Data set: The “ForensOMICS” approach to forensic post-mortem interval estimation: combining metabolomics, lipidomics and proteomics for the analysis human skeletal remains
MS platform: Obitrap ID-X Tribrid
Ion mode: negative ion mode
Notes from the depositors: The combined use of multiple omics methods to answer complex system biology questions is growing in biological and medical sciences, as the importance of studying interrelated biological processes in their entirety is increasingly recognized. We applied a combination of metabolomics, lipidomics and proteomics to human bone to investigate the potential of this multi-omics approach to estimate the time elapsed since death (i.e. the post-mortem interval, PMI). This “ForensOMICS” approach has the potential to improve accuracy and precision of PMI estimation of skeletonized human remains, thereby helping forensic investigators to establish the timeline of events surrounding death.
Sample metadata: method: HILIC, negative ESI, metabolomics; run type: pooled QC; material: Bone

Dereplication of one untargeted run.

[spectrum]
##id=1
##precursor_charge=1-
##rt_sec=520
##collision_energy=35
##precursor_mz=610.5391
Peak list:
237.2206 [3], 263.2368 [3],
265.2521 [5] [C18H33O-], 282.2786 [4],
283.2630 [3], 308.2943 [20] [C20H38NO-],
324.2897 [3], 336.3255 [5] [C22H42NO-],
516.5133 [5] [C35H66NO- (C2H6O4 lost)], 532.5077 [4],
534.5236 [5] [C35H68NO2- (C2H4O3 lost)], 564.5338 [100] [C36H70NO3- (CH2O2 lost)]
Result: The ion is C37H72NO5-. Likely class: Sphingolipids.

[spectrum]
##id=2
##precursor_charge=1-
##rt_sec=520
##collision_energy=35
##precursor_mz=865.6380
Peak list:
105.8776 [5], 112.9435 [6],
123.9042 [6], 163.8475 [7],
207.1015 [23], 215.8878 [8],
253.7696 [8], 255.2310 [16] [C16H31O2-],
261.7950 [8], 281.2470 [28],
422.8823 [9], 554.4752 [10],
587.4903 [9], 597.9816 [9],
819.5815 [100] [C46H85NaO8P- (CH6N2 lost)]
Result: The ion is C47H91N2NaO8P-. Another ion of the same compound would help confirm this.

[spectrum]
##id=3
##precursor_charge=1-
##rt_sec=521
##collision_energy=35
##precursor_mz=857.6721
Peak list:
125.0966 [3], 168.0418 [10] [C4H11NO4P-],
194.0495 [3], 206.8451 [3],
272.0752 [3], 281.2470 [6] [C18H33O2-],
284.6951 [3], 322.7596 [3],
535.6520 [3], 732.3266 [3],
797.6503 [100] [C46H90N2O6P- (C2H4O2 lost)]
Result: sphingomyelin; SM 42:2;O2; C47H93N2O6P; [M+HCOO]-.

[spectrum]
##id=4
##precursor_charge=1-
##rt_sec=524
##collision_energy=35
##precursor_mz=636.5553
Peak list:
92.0419 [3], 153.1598 [4],
209.0658 [4], 231.2847 [4],
249.7546 [4], 266.9108 [5],
273.1846 [4], 310.3104 [6] [C20H40NO-],
334.3088 [5] [C22H40NO-], 336.3260 [16] [C22H42NO-],
344.9001 [4], 368.2711 [4],
386.8921 [5], 420.1602 [4],
429.3578 [4] [C25H49O5-], 560.5381 [5] [C37H70NO2- (C2H4O3 lost)],
590.5496 [100] [C38H72NO3- (CH2O2 lost)]
Result: The ion is C39H74NO5-. Likely class: Fatty Acyls.

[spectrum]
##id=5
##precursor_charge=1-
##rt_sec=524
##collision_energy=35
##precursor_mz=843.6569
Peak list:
168.0419 [13] [C4H11NO4P-], 783.6346 [100] [C45H88N2O6P- (C2H4O2 lost)],
797.5637 [2]
Result: Fragments are those of a sphingomyelin. Mass fits SM 41:2;O2, C46H91N2O6P, as [M+HCOO]-.

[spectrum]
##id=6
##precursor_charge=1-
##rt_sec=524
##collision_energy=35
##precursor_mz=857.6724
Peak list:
168.0421 [15] [C4H11NO4P-], 213.9502 [4],
288.8765 [3], 442.4626 [4] [C28H60NO2-],
679.5579 [5], 797.6512 [100] [C46H90N2O6P- (C2H4O2 lost)]
Result: [M+HCOO]- of SM 42:2;O2, C47H93N2O6P (rule-based lipid annotation).

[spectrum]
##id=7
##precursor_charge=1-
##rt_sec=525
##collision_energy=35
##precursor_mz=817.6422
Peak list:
168.0420 [11] [C4H11NO4P-], 757.6192 [100] [C43H86N2O6P- (C2H4O2 lost)],
817.6411 [3] [C45H90N2O8P- precursor]
Result: [M+HCOO]- of SM 39:1;O2, C44H89N2O6P.

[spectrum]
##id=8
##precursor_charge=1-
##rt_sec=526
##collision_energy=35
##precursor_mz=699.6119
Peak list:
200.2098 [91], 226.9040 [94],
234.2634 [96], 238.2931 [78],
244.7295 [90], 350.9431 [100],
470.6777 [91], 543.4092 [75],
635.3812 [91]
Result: Not annotated.

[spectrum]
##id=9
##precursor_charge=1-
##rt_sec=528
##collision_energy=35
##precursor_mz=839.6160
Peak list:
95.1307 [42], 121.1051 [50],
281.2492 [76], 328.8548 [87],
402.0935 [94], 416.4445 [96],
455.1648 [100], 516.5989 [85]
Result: Unknown.

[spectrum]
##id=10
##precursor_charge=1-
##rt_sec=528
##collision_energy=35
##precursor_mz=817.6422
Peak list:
88.9471 [3], 91.8963 [3],
111.8877 [3], 159.9062 [5],
159.9137 [4], 168.0420 [17] [C4H11NO4P-],
257.2867 [6], 344.9516 [6],
356.9349 [6], 364.8907 [5],
418.8171 [6], 466.9565 [7],
553.4084 [7], 576.6001 [7],
634.3809 [6], 757.6198 [100] [C43H86N2O6P- (C2H4O2 lost)],
771.4190 [10], 817.6329 [5] [C45H90N2O8P- precursor]
Result: Level 3: SM 39:1;O2 | C44H89N2O6P | [M+HCOO]-.

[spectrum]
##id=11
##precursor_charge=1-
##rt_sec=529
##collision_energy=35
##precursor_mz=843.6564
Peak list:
168.0419 [12] [C4H11NO4P-], 783.6348 [100] [C45H88N2O6P- (C2H4O2 lost)]
Result: [M+HCOO]- of SM 41:2;O2, C46H91N2O6P.

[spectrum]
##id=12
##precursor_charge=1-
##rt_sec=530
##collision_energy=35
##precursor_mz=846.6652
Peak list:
108.9959 [12], 121.9906 [16],
122.1493 [14], 123.9742 [17],
234.2341 [21], 270.8733 [20],
283.2628 [45] [C18H35O2-], 295.2631 [43] [C19H35O2-],
336.8811 [21], 601.7109 [25],
638.6066 [92] [C40H80NO4-], 786.5896 [40],
786.6549 [30], 800.6600 [100] [C46H90NO9- (CH2O2 lost)]
Result: The ion is C47H92NO11-.
